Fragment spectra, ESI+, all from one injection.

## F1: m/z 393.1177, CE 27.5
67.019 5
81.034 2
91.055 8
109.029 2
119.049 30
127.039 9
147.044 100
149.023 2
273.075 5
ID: Ion formula probably C19H21O9+. (p = 0.83).
Peak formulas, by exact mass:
  273.075: C15H13O5+ loss of C4H8O4
  147.044: C9H7O2+
  127.039: C6H7O3+
  119.049: C8H7O+
  91.055: C7H7+
  67.019: C4H3O+

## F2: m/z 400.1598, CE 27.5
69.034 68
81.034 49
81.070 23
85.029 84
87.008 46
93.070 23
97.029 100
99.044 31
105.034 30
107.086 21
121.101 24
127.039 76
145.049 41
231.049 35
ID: C18H26NO9+; most likely C18H22O9 as [M+NH4]+. No structure assigned. (p = 0.97).
Chance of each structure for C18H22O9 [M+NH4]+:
  0.23 C=CCc1ccc(OC2OC(COC(=O)CC(=O)O)C(O)C(O)C2O)cc1 (in silico)
  0.77 not listed
Peak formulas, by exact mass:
  231.049: C9H11O7+ loss of C9H15NO2
  145.049: C6H9O4+
  127.039: C6H7O3+
  121.101: C9H13+
  107.086: C8H11+
  105.034: C7H5O+
  99.044: C5H7O2+
  97.029: C5H5O2+
  93.070: C7H9+
  87.008: C3H3O3+
  85.029: C4H5O2+
  81.070: C6H9+
  81.034: C5H5O+
  69.034: C4H5O+

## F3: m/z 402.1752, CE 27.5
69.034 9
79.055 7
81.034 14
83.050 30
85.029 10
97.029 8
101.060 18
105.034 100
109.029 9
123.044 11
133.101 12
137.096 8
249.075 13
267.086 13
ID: C18H28NO9+; most likely C18H24O9 as [M+NH4]+. No structure assigned. (p = 0.97).
Chance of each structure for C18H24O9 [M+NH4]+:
  0.11 O=C(OCC1OC(OCC(=CCO)CO)C(O)C(O)C1O)c1ccccc1 (in silico)
  0.89 not listed
Peak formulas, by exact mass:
  267.086: C13H15O6+ loss of C5H13NO3
  137.096: C9H13O+
  133.101: C10H13+
  123.044: C7H7O2+
  109.029: C6H5O2+
  105.034: C7H5O+
  101.060: C5H9O2+
  97.029: C5H5O2+
  85.029: C4H5O2+
  83.050: C5H7O+
  81.034: C5H5O+
  79.055: C6H7+
  69.034: C4H5O+

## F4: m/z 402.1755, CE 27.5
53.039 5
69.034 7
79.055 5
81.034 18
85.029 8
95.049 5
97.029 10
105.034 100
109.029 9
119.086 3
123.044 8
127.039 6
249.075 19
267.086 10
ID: C18H28NO9+; most likely C18H24O9 as [M+NH4]+. No structure assigned. (p = 0.99).
Chance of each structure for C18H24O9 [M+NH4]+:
  0.11 O=C(OCC1OC(OCC(=CCO)CO)C(O)C(O)C1O)c1ccccc1 (in silico)
  0.89 not listed
Peak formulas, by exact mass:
  267.086: C13H15O6+ loss of C5H13NO3
  127.039: C6H7O3+
  123.044: C7H7O2+
  109.029: C6H5O2+
  105.034: C7H5O+
  97.029: C5H5O2+
  95.049: C6H7O+
  85.029: C4H5O2+
  81.034: C5H5O+
  79.055: C6H7+
  69.034: C4H5O+
  53.039: C4H5+

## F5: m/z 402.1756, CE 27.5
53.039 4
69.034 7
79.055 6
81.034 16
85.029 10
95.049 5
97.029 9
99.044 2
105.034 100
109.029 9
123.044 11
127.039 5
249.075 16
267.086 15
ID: C18H28NO9+; most likely C18H24O9 as [M+NH4]+. No structure assigned. (p = 0.99).
Chance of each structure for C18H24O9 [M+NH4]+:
  0.11 O=C(OCC1OC(OCC(=CCO)CO)C(O)C(O)C1O)c1ccccc1 (in silico)
  0.89 not listed
Peak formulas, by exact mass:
  267.086: C13H15O6+ loss of C5H13NO3
  127.039: C6H7O3+
  123.044: C7H7O2+
  109.029: C6H5O2+
  105.034: C7H5O+
  97.029: C5H5O2+
  95.049: C6H7O+
  85.029: C4H5O2+
  81.034: C5H5O+
  79.055: C6H7+
  69.034: C4H5O+

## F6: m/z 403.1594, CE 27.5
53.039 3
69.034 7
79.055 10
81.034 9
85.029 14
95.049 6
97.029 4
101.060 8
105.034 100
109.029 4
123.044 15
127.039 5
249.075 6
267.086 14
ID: C18H27O10+; most likely C18H26O10 as [M+H]+. No structure assigned. (p = 1.00).
Chance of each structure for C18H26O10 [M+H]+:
  0.19 CC(O)(COC1OC(COC(=O)c2ccccc2)C(O)C(O)C1O)C(O)CO (in silico)
  0.81 not listed
Peak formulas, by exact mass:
  267.086: C13H15O6+ loss of C5H12O4
  127.039: C6H7O3+
  123.044: C7H7O2+
  109.029: C6H5O2+
  105.034: C7H5O+
  101.060: C5H9O2+
  95.049: C6H7O+
  85.029: C4H5O2+
  81.034: C5H5O+
  79.055: C6H7+
  69.034: C4H5O+

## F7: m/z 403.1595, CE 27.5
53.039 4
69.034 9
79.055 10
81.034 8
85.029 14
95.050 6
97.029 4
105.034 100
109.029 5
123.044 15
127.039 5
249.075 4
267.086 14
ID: C18H27O10+; most likely C18H26O10 as [M+H]+. No structure assigned. (p = 1.00).
Chance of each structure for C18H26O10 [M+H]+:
  0.19 CC(O)(COC1OC(COC(=O)c2ccccc2)C(O)C(O)C1O)C(O)CO (in silico)
  0.81 not listed
Peak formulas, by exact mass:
  267.086: C13H15O6+ loss of C5H12O4
  127.039: C6H7O3+
  123.044: C7H7O2+
  109.029: C6H5O2+
  105.034: C7H5O+
  97.029: C5H5O2+
  95.050: C6H7O+
  85.029: C4H5O2+
  81.034: C5H5O+
  79.055: C6H7+
  69.034: C4H5O+

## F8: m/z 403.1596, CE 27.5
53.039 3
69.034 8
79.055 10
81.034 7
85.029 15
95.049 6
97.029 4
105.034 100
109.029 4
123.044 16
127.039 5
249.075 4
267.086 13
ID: C18H27O10+; most likely C18H26O10 as [M+H]+. No structure assigned. (p = 1.00).
Chance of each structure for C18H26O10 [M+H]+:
  0.19 CC(O)(COC1OC(COC(=O)c2ccccc2)C(O)C(O)C1O)C(O)CO (in silico)
  0.81 not listed
Peak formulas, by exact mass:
  267.086: C13H15O6+ loss of C5H12O4
  127.039: C6H7O3+
  123.044: C7H7O2+
  109.029: C6H5O2+
  105.034: C7H5O+
  95.049: C6H7O+
  85.029: C4H5O2+
  81.034: C5H5O+
  79.055: C6H7+
  69.034: C4H5O+

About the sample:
Source given for the study: Prunus persica
MS platform: Q Exactive
Project: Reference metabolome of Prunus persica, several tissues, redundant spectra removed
